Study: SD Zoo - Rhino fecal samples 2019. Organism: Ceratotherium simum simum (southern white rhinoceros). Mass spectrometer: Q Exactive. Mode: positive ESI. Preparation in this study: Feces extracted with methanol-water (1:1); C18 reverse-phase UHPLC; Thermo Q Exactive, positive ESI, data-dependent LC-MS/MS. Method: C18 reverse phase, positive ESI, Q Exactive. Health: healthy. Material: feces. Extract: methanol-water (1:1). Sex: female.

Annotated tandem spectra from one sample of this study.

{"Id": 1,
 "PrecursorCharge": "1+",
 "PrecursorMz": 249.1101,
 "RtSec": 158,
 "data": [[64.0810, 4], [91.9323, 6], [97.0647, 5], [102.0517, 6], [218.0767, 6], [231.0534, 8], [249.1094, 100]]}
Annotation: Not annotated.

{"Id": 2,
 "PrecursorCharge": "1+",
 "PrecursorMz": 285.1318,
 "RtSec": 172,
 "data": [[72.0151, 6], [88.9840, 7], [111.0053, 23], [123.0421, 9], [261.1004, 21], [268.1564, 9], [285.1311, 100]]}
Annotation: Unassigned.

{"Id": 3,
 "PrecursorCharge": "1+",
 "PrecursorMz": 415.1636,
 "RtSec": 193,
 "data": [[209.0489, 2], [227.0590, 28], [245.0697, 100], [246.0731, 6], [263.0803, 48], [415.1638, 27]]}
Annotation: Unassigned.

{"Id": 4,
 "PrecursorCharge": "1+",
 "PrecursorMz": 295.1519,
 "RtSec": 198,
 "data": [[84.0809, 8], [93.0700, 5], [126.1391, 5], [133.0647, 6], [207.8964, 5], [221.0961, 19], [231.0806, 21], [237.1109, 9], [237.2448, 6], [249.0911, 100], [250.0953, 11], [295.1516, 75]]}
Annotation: Unassigned.
